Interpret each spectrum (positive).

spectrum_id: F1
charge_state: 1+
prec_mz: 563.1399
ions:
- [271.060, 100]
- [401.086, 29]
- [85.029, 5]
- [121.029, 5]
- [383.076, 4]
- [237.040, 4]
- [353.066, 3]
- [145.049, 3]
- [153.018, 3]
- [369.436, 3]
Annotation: Composition C26H27O14+; not identified further. Eluted at 3.9 min.
Fragment ions: m/z 85.029 C4H5O2+; m/z 121.029 C7H5O2+; m/z 271.060 C15H11O5+; m/z 401.086 C20H17O9+ (loss of C6H10O5)

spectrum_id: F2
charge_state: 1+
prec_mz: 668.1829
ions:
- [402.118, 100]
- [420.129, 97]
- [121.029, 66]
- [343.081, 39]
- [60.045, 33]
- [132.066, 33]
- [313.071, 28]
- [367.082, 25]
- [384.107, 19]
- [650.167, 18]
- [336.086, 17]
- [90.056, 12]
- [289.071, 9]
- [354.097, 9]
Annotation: Ion formula probably C29H34NO17+. Eluted at 1.9 min.
Fragment ions: m/z 121.029 C7H5O2+; m/z 289.071 C15H13O6+; m/z 313.071 C17H13O6+; m/z 336.086 C19H14NO5+; m/z 343.081 C18H15O7+; m/z 354.097 C19H16NO6+; m/z 367.082 C20H15O7+; m/z 384.107 C20H18NO7+; m/z 402.118 C20H20NO8+; m/z 420.129 C20H22NO9+

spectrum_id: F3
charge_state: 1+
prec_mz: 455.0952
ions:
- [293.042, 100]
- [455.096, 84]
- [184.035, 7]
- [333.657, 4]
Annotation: Composition C21H20NaO10+; not identified further. Eluted at 2.0 min.
Fragment ions: m/z 293.042 C15H10NaO5+ (loss of C6H10O5); m/z 455.096 C21H20NaO10+ (precursor)

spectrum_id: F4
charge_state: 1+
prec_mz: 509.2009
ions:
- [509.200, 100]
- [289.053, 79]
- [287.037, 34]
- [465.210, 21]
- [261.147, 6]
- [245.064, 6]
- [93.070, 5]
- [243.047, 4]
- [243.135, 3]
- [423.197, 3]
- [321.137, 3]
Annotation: C23H34NaO11+; most likely C23H34O11 as [M+Na]+. No structure assigned. Eluted at 5.2 min.
Fragment ions: m/z 93.070 C7H9+; m/z 243.047 C8H12NaO7+; m/z 243.135 C14H20NaO2+; m/z 245.064 C8H14NaO7+; m/z 261.147 C14H22NaO3+; m/z 287.037 C9H12NaO9+; m/z 289.053 C9H14NaO9+; m/z 465.210 C22H34NaO9+ (loss of CO2); m/z 509.200 C23H34NaO11+ (precursor)

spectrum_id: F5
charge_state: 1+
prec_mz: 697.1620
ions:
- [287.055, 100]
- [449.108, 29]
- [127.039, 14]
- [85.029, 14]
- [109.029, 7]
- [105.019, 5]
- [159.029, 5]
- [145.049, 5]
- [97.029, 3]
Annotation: C30H33O19+; most likely C30H32O19 as [M+H]+. No structure assigned. Eluted at 4.2 min.
Structure candidates for C30H32O19 [M+H]+, most likely first: O=C(O)CC(=O)OCC1OC(OCC2OC(Oc3c(-c4ccc(O)cc4)oc4cc(O)cc(O)c4c3=O)C(O)C(O)C2O)C(O)C(O)C1O (in silico), p=0.09; O=C(O)CC(=O)OCC1OC(Oc2c(-c3ccc(OC4OC(CO)C(O)C(O)C4O)cc3)oc3cc(O)cc(O)c3c2=O)C(O)C(O)C1O (in silico), p=0.04; Kaempferol 3-(6''-malonylglucoside)-7-glucoside, O=C(O)CC(=O)OCC1OC(Oc2c(-c3ccc(O)cc3)oc3cc(OC4OC(CO)C(O)C(O)C4O)cc(O)c3c2=O)C(O)C(O)C1O, p=0.04; other, p=0.83
Fragment ions: m/z 85.029 C4H5O2+; m/z 105.019 C3H5O4+; m/z 109.029 C6H5O2+; m/z 127.039 C6H7O3+; m/z 145.049 C6H9O4+; m/z 159.029 C6H7O5+; m/z 287.055 C15H11O6+; m/z 449.108 C21H21O11+

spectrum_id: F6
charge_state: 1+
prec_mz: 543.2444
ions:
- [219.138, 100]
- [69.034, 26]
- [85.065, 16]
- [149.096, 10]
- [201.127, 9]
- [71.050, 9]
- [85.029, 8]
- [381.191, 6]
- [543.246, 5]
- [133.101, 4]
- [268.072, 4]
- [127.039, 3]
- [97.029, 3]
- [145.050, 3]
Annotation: Composition C26H39O12+; not identified further. Likely class: Fatty Acyls. Eluted at 4.3 min.
Structure candidates for C26H38O12 [M+H]+, most likely first: CC=CC#CC#CCC(C=CCCCO)OC1OC(CO)C(O)C(O)C1OC1OC(CO)C(O)C(O)C1O, p=0.06; OCC1OC(OC2C(OCCCC#CC#CC=CC3CCCCO3)OC(CO)C(O)C2O)C(O)C(O)C1O, p=0.05; CC=CC#CC#CC=CCCC(CCO)OC1OC(CO)C(O)C(O)C1OC1OC(CO)C(O)C(O)C1O, p=0.03; other, p=0.86
Fragment ions: m/z 69.034 C4H5O+; m/z 71.050 C4H7O+; m/z 85.029 C4H5O2+; m/z 85.065 C5H9O+; m/z 149.096 C10H13O+; m/z 201.127 C14H17O+; m/z 219.138 C14H19O2+; m/z 381.191 C20H29O7+ (loss of C6H10O5); m/z 543.246 C26H39O12+ (precursor)

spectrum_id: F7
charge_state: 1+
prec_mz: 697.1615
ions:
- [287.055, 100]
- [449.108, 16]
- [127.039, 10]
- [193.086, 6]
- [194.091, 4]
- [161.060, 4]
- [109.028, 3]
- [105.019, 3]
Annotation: C30H33O19+; most likely C30H32O19 as [M+H]+. No structure assigned. Likely class: Flavonoids. Eluted at 3.7 min.
Structure candidates for C30H32O19 [M+H]+, most likely first: O=C(O)CC(=O)OCC1OC(OCC2OC(Oc3c(-c4ccc(O)cc4)oc4cc(O)cc(O)c4c3=O)C(O)C(O)C2O)C(O)C(O)C1O (in silico), p=0.09; O=C(O)CC(=O)OCC1OC(Oc2c(-c3ccc(OC4OC(CO)C(O)C(O)C4O)cc3)oc3cc(O)cc(O)c3c2=O)C(O)C(O)C1O (in silico), p=0.04; Kaempferol 3-(6''-malonylglucoside)-7-glucoside, O=C(O)CC(=O)OCC1OC(Oc2c(-c3ccc(O)cc3)oc3cc(OC4OC(CO)C(O)C(O)C4O)cc(O)c3c2=O)C(O)C(O)C1O, p=0.04; other, p=0.83
Fragment ions: m/z 127.039 C6H7O3+; m/z 193.086 C11H13O3+; m/z 287.055 C15H11O6+; m/z 449.108 C21H21O11+

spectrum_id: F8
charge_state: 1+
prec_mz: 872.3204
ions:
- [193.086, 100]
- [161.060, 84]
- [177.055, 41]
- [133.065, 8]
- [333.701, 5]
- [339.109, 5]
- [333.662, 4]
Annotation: C39H54NO21+; most likely C39H50O21 as [M+NH4]+. No structure assigned. Eluted at 4.8 min.
Fragment ions: m/z 133.065 C9H9O+; m/z 161.060 C10H9O2+; m/z 177.055 C10H9O3+; m/z 193.086 C11H13O3+; m/z 339.109 C16H19O8+

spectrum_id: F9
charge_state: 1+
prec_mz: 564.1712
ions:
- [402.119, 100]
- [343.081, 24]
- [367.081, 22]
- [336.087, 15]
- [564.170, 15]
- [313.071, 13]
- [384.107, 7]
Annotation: C26H30NO13+; most likely C26H29NO13 as [M+H]+. No structure assigned. Likely class: Flavonoids. Eluted at 1.8 min.
Fragment ions: m/z 313.071 C17H13O6+; m/z 336.087 C19H14NO5+; m/z 343.081 C18H15O7+; m/z 367.081 C20H15O7+ (loss of C6H15NO6); m/z 384.107 C20H18NO7+ (loss of C6H12O6); m/z 402.119 C20H20NO8+ (loss of C6H10O5); m/z 564.170 C26H30NO13+ (precursor)

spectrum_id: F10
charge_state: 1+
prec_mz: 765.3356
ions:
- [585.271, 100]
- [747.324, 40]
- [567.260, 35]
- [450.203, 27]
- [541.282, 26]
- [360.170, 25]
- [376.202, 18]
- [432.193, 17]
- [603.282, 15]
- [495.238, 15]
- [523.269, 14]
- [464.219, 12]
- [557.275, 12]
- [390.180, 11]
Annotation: C39H49N4O12+; most likely C39H48N4O12 as [M+H]+. No structure assigned. Eluted at 4.9 min.
Fragment ions: m/z 360.170 C22H22N3O2+; m/z 376.202 C23H26N3O2+; m/z 432.193 C25H26N3O4+; m/z 450.203 C25H28N3O5+; m/z 464.219 C26H30N3O5+; m/z 585.271 C33H37N4O6+ (loss of C6H12O6); m/z 603.282 C33H39N4O7+ (loss of C6H10O5); m/z 747.324 C39H47N4O11+ (loss of H2O)

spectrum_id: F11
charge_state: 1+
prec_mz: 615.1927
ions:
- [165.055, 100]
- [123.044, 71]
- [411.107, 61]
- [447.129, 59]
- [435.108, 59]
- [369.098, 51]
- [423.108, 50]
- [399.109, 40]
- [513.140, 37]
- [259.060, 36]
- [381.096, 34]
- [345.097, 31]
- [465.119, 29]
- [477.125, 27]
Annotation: C27H35O16+; most likely C27H34O16 as [M+H]+. No structure assigned. Eluted at 4.1 min.
Structure candidates for C27H34O16 [M+H]+, most likely first: O=C(CCc1ccc(O)c(O)c1)c1c(O)c(C2OC(CO)C(O)C(O)C2O)c(O)c(C2OC(CO)C(O)C(O)C2O)c1O (in silico), p=0.13; OCC1OC(c2c(O)c3c(c(C4OC(CO)C(O)C(O)C4O)c2O)OC(c2ccc(O)c(O)c2)C(O)C3)C(O)C(O)C1O, p=0.10; other, p=0.77
Fragment ions: m/z 123.044 C7H7O2+; m/z 165.055 C9H9O3+; m/z 259.060 C14H11O5+; m/z 345.097 C18H17O7+; m/z 435.108 C24H19O8+ (loss of C3H16O8); m/z 447.129 C22H23O10+ (loss of C5H12O6); m/z 465.119 C25H21O9+ (loss of C2H14O7); m/z 477.125 C19H25O14+ (loss of C8H10O2); m/z 513.140 C26H25O11+ (loss of CH10O5)

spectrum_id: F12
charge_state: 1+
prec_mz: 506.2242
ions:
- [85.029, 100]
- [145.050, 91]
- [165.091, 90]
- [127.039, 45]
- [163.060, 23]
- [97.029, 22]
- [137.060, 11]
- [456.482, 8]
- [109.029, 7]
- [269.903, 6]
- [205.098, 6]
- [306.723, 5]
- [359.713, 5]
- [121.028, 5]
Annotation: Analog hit: Glucopyranoside, 2-hydroxy-4-(2-propen-1-yl)phenyl 6-O-beta-D-glucopyranosyl- | CC=Cc1ccc(OC2OC(COC3OC(CO)C(O)C(O)C3O)C(O)C(O)C2O)c(O)c1 | [M+NH4]+ | delta +14.0157 | +CH2. 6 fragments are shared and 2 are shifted. Ion C22H36NO12+, neutral C22H32O12. Treat the relationship as a lead only. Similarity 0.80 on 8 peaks. Eluted at 4.6 min.
Fragment ions: m/z 85.029 C4H5O2+; m/z 97.029 C5H5O2+; m/z 109.029 C6H5O2+; m/z 127.039 C6H7O3+; m/z 137.060 C8H9O2+; m/z 145.050 C6H9O4+; m/z 163.060 C6H11O5+; m/z 165.091 C10H13O2+

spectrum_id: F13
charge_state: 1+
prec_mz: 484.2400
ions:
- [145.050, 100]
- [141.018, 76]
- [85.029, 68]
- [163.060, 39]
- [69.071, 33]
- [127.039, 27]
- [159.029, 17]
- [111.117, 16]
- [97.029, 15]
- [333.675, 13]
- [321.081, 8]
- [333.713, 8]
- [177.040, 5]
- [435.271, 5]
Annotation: C20H38NO12+; most likely C20H34O12 as [M+NH4]+. No structure assigned. Eluted at 4.7 min.
Fragment ions: m/z 69.071 C5H9+; m/z 85.029 C4H5O2+; m/z 97.029 C5H5O2+; m/z 111.117 C8H15+; m/z 127.039 C6H7O3+; m/z 141.018 C6H5O4+; m/z 145.050 C6H9O4+; m/z 159.029 C6H7O5+; m/z 163.060 C6H11O5+; m/z 177.040 C6H9O6+

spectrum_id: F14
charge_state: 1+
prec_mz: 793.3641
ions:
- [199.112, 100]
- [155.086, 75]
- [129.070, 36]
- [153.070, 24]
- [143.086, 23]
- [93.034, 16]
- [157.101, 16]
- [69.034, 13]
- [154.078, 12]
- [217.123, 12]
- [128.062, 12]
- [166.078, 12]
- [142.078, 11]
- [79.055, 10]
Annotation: Composition C40H57O16+; not identified further. Eluted at 5.0 min.
Structure candidates for C20H28O8 [2M+H]+, most likely first: Lobetyolin, CC=CC#CC#CC(O)C(C=CCCCO)OC1OC(CO)C(O)C(O)C1O, p=0.10; other, p=0.90
Fragment ions: m/z 69.034 C4H5O+; m/z 79.055 C6H7+; m/z 93.034 C6H5O+; m/z 128.062 C10H8+•; m/z 129.070 C10H9+; m/z 142.078 C11H10+•; m/z 143.086 C11H11+; m/z 153.070 C12H9+; m/z 154.078 C12H10+•; m/z 155.086 C12H11+; m/z 157.101 C12H13+; m/z 166.078 C13H10+•; m/z 199.112 C14H15O+; m/z 217.123 C14H17O2+

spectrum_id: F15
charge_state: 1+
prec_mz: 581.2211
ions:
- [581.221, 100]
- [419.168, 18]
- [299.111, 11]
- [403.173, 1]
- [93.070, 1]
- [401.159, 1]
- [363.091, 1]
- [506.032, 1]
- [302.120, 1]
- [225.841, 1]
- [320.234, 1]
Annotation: Composition C26H38NaO13+; not identified further. Eluted at 4.5 min.
Fragment ions: m/z 93.070 C7H9+; m/z 403.173 C20H28NaO7+ (loss of C6H10O6); m/z 419.168 C20H28NaO8+ (loss of C6H10O5); m/z 581.221 C26H38NaO13+ (precursor)

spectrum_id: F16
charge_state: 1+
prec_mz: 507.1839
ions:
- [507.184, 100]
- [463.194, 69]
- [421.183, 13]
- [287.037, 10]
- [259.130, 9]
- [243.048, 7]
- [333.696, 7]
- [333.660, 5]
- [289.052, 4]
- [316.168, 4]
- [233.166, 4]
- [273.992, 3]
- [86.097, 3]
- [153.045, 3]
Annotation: C23H32NaO11+; most likely C23H32O11 as [M+Na]+. No structure assigned. Eluted at 4.9 min.
Fragment ions: m/z 243.048 C8H12NaO7+; m/z 259.130 C14H20NaO3+; m/z 287.037 C9H12NaO9+; m/z 289.052 C9H14NaO9+; m/z 421.183 C20H30NaO8+ (loss of C3H2O3); m/z 463.194 C22H32NaO9+ (loss of CO2); m/z 507.184 C23H32NaO11+ (precursor)

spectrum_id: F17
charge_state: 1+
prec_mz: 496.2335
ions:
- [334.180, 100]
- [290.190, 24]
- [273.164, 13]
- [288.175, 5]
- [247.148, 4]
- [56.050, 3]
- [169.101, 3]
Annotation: Ion formula probably C28H34NO7+. Eluted at 4.6 min.
Fragment ions: m/z 247.148 C19H19+; m/z 273.164 C21H21+; m/z 288.175 C21H22N+; m/z 290.190 C21H24N+; m/z 334.180 C22H24NO2+ (loss of C6H10O5)

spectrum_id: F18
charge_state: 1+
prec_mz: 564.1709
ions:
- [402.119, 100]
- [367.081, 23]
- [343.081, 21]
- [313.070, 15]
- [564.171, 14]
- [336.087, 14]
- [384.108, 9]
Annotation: C26H30NO13+; most likely C26H29NO13 as [M+H]+. No structure assigned. Eluted at 2.3 min.
Fragment ions: m/z 313.070 C17H13O6+; m/z 336.087 C19H14NO5+; m/z 343.081 C18H15O7+; m/z 367.081 C20H15O7+ (loss of C6H15NO6); m/z 384.108 C20H18NO7+ (loss of C6H12O6); m/z 402.119 C20H20NO8+ (loss of C6H10O5); m/z 564.171 C26H30NO13+ (precursor)

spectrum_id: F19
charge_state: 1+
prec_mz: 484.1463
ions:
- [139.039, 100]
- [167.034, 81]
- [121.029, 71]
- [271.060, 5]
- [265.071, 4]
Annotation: C21H26NO12+; most likely C21H22O12 as [M+NH4]+. No structure assigned. Eluted at 4.1 min.
Fragment ions: m/z 121.029 C7H5O2+; m/z 139.039 C7H7O3+; m/z 167.034 C8H7O4+; m/z 271.060 C15H11O5+

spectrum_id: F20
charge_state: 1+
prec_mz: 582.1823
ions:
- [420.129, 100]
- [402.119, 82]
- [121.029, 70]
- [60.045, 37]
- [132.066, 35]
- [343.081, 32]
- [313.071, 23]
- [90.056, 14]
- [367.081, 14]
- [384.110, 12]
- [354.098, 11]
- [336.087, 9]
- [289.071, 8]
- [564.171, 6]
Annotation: C26H32NO14+; most likely C26H31NO14 as [M+H]+. No structure assigned. Eluted at 2.3 min.
Fragment ions: m/z 60.045 C2H6NO+; m/z 90.056 C3H8NO2+; m/z 121.029 C7H5O2+; m/z 132.066 C5H10NO3+; m/z 289.071 C15H13O6+; m/z 313.071 C17H13O6+; m/z 343.081 C18H15O7+; m/z 354.098 C19H16NO6+; m/z 402.119 C20H20NO8+ (loss of C6H12O6); m/z 420.129 C20H22NO9+ (loss of C6H10O5); m/z 564.171 C26H30NO13+ (loss of H2O)

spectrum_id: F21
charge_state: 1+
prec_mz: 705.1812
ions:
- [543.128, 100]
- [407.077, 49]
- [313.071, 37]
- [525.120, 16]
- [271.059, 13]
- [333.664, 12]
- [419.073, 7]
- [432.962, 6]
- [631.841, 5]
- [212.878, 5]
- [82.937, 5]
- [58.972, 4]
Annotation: Composition C36H33O15+; not identified further. Eluted at 3.5 min.
Structure candidates, most likely first: OCC1OC(Oc2cc3c(O)cc(O)c(C4c5c(O)cc(O)cc5OC(c5ccc(O)cc5)C4O)c3[o+]c2-c2ccc(O)cc2)C(O)C(O)C1O as [M]+, p=0.30; Diinsinin, O=C1CC(c2ccc(O)cc2)Oc2c1c(O)cc1c2C2CC(c3ccc(O)c(O)c3)(Oc3cc(OC4OC(CO)C(O)C(O)C4O)cc(O)c32)O1 as [M+H]+, p=0.03; other, p=0.67
Fragment ions: m/z 271.059 C15H11O5+; m/z 313.071 C17H13O6+; m/z 407.077 C22H15O8+; m/z 525.120 C30H21O9+ (loss of C6H12O6); m/z 543.128 C30H23O10+ (loss of C6H10O5)

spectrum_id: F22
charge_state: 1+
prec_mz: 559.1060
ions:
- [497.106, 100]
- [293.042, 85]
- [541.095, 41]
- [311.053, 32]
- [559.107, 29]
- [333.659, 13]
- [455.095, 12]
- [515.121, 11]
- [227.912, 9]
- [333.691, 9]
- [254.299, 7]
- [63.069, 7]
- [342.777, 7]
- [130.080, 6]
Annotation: C24H24NaO14+; most likely C24H24O14 as [M+Na]+. No structure assigned. Eluted at 3.7 min.
Fragment ions: m/z 293.042 C15H10NaO5+; m/z 311.053 C15H12NaO6+; m/z 455.095 C21H20NaO10+ (loss of C3H4O4); m/z 497.106 C23H22NaO11+ (loss of CH2O3); m/z 541.095 C24H22NaO13+ (loss of H2O); m/z 559.107 C24H24NaO14+ (precursor)

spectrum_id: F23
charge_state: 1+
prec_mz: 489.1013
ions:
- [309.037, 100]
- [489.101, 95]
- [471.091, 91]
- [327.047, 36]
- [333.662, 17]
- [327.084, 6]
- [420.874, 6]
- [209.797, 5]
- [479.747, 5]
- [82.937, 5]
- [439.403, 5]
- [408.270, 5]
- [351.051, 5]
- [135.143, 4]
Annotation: C21H22NaO12+; most likely C21H22O12 as [M+Na]+. No structure assigned. Eluted at 3.4 min.
Fragment ions: m/z 309.037 C15H10NaO6+ (loss of C6H12O6); m/z 327.047 C15H12NaO7+ (loss of C6H10O5); m/z 327.084 C16H16NaO6+ (loss of C5H6O6); m/z 351.051 C19H11O7+ (loss of C2H11NaO5); m/z 471.091 C21H20NaO11+ (loss of H2O); m/z 489.101 C21H22NaO12+ (precursor)

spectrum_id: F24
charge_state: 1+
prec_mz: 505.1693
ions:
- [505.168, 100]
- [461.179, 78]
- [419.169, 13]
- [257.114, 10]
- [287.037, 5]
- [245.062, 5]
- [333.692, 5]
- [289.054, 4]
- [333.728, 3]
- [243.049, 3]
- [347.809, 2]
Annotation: C23H30NaO11+; most likely C23H30O11 as [M+Na]+. No structure assigned. Eluted at 5.3 min.
Fragment ions: m/z 257.114 C14H18NaO3+; m/z 287.037 C9H12NaO9+; m/z 289.054 C9H14NaO9+; m/z 419.169 C20H28NaO8+ (loss of C3H2O3); m/z 461.179 C22H30NaO9+ (loss of CO2); m/z 505.168 C23H30NaO11+ (precursor)

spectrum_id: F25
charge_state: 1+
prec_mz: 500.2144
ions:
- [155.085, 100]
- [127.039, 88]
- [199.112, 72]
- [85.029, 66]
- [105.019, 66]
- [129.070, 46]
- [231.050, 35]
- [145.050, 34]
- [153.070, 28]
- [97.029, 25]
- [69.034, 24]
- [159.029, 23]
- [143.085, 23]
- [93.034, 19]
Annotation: C23H34NO11+; most likely C23H30O11 as [M+NH4]+. No structure assigned. Eluted at 5.3 min.
Fragment ions: m/z 69.034 C4H5O+; m/z 85.029 C4H5O2+; m/z 93.034 C6H5O+; m/z 97.029 C5H5O2+; m/z 105.019 C3H5O4+; m/z 127.039 C6H7O3+; m/z 129.070 C10H9+; m/z 143.085 C11H11+; m/z 145.050 C6H9O4+; m/z 153.070 C12H9+; m/z 155.085 C12H11+; m/z 159.029 C6H7O5+; m/z 199.112 C14H15O+; m/z 231.050 C9H11O7+

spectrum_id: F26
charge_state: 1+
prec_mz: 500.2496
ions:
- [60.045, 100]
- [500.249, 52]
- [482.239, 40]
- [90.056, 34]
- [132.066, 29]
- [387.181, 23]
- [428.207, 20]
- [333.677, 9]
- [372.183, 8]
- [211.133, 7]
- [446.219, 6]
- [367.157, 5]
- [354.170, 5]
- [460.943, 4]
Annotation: Ion formula probably C24H38NO10+. Eluted at 4.1 min.
Fragment ions: m/z 60.045 C2H6NO+; m/z 90.056 C3H8NO2+; m/z 132.066 C5H10NO3+; m/z 211.133 C12H19O3+; m/z 354.170 C21H24NO4+ (loss of C3H14O6); m/z 372.183 C21H26NO5+ (loss of C3H12O5); m/z 387.181 C22H27O6+ (loss of C2H11NO4); m/z 428.207 C24H30NO6+ (loss of H8O4); m/z 446.219 C24H32NO7+ (loss of 3 H2O); m/z 482.239 C24H36NO9+ (loss of H2O); m/z 500.249 C24H38NO10+ (precursor)

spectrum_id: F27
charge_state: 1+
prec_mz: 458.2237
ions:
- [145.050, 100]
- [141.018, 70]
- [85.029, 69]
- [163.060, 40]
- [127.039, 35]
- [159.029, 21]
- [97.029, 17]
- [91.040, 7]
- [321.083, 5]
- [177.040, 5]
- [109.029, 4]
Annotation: C18H36NO12+; most likely C18H32O12 as [M+NH4]+. No structure assigned. Eluted at 4.2 min.
Fragment ions: m/z 85.029 C4H5O2+; m/z 91.040 C3H7O3+; m/z 97.029 C5H5O2+; m/z 127.039 C6H7O3+; m/z 141.018 C6H5O4+; m/z 145.050 C6H9O4+; m/z 159.029 C6H7O5+; m/z 163.060 C6H11O5+; m/z 177.040 C6H9O6+

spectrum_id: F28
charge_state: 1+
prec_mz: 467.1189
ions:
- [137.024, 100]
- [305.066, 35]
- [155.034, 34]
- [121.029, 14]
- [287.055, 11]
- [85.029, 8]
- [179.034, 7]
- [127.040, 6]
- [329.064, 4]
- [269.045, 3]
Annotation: C21H23O12+; most likely C21H22O12 as [M+H]+. No structure assigned. Eluted at 3.7 min.
Fragment ions: m/z 85.029 C4H5O2+; m/z 121.029 C7H5O2+; m/z 127.040 C6H7O3+; m/z 137.024 C7H5O3+; m/z 155.034 C7H7O4+; m/z 179.034 C9H7O4+; m/z 287.055 C15H11O6+ (loss of C6H12O6); m/z 305.066 C15H13O7+ (loss of C6H10O5); m/z 329.064 C17H13O7+ (loss of C4H10O5)

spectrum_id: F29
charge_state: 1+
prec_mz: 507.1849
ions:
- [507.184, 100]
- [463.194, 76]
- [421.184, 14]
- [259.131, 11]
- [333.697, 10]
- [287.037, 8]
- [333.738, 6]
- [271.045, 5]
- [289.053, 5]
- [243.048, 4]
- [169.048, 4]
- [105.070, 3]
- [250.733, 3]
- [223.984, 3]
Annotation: C23H32NaO11+; most likely C23H32O11 as [M+Na]+. No structure assigned. Eluted at 5.2 min.
Fragment ions: m/z 105.070 C8H9+; m/z 169.048 C6H10NaO4+; m/z 243.048 C8H12NaO7+; m/z 259.131 C14H20NaO3+; m/z 271.045 C11H11O8+; m/z 287.037 C9H12NaO9+; m/z 289.053 C9H14NaO9+; m/z 421.184 C20H30NaO8+ (loss of C3H2O3); m/z 463.194 C22H32NaO9+ (loss of CO2); m/z 507.184 C23H32NaO11+ (precursor)

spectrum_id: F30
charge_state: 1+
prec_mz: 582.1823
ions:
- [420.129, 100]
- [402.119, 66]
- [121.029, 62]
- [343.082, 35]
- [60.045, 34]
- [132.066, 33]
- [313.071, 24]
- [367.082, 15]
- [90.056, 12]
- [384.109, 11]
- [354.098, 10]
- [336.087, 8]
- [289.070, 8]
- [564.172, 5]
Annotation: Composition C26H32NO14+; not identified further. Eluted at 1.8 min.
Fragment ions: m/z 60.045 C2H6NO+; m/z 90.056 C3H8NO2+; m/z 121.029 C7H5O2+; m/z 132.066 C5H10NO3+; m/z 289.070 C15H13O6+; m/z 313.071 C17H13O6+; m/z 343.082 C18H15O7+; m/z 354.098 C19H16NO6+; m/z 384.109 C20H18NO7+ (loss of C6H14O7); m/z 402.119 C20H20NO8+ (loss of C6H12O6); m/z 420.129 C20H22NO9+ (loss of C6H10O5); m/z 564.172 C26H30NO13+ (loss of H2O)

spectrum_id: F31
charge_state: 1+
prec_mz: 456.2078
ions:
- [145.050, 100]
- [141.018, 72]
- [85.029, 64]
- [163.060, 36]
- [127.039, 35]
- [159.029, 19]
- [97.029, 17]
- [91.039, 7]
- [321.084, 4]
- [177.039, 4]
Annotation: C18H34NO12+; most likely C18H30O12 as [M+NH4]+. No structure assigned. Eluted at 3.9 min.
Fragment ions: m/z 85.029 C4H5O2+; m/z 91.039 C3H7O3+; m/z 97.029 C5H5O2+; m/z 127.039 C6H7O3+; m/z 141.018 C6H5O4+; m/z 145.050 C6H9O4+; m/z 159.029 C6H7O5+; m/z 163.060 C6H11O5+; m/z 177.039 C6H9O6+

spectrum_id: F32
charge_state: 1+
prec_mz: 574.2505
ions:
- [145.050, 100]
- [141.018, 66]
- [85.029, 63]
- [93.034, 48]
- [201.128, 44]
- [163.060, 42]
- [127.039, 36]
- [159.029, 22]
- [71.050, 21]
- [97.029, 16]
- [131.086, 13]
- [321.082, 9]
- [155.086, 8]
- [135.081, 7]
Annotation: C26H40NO13+; most likely C26H36O13 as [M+NH4]+. No structure assigned. Eluted at 5.1 min.
Fragment ions: m/z 71.050 C4H7O+; m/z 85.029 C4H5O2+; m/z 93.034 C6H5O+; m/z 97.029 C5H5O2+; m/z 127.039 C6H7O3+; m/z 131.086 C10H11+; m/z 135.081 C9H11O+; m/z 141.018 C6H5O4+; m/z 145.050 C6H9O4+; m/z 155.086 C12H11+; m/z 159.029 C6H7O5+; m/z 163.060 C6H11O5+; m/z 201.128 C14H17O+; m/z 321.082 C12H17O10+

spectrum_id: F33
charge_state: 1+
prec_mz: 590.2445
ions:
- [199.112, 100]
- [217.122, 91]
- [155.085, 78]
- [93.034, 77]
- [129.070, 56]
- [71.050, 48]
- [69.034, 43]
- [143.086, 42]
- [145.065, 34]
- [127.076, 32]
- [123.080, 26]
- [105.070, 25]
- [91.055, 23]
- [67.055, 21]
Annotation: C26H40NO14+; most likely C26H36O14 as [M+NH4]+. No structure assigned. Eluted at 4.5 min.
Fragment ions: m/z 67.055 C5H7+; m/z 69.034 C4H5O+; m/z 71.050 C4H7O+; m/z 91.055 C7H7+; m/z 93.034 C6H5O+; m/z 105.070 C8H9+; m/z 123.080 C8H11O+; m/z 127.076 C7H11O2+; m/z 129.070 C10H9+; m/z 143.086 C11H11+; m/z 145.065 C10H9O+; m/z 155.085 C12H11+; m/z 199.112 C14H15O+; m/z 217.122 C14H17O2+

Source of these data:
Sample origin: Lobelia cardinalis
Instrument: Orbitrap Fusion
Setting: botanical garden, adult live plants
Material: flower
Project: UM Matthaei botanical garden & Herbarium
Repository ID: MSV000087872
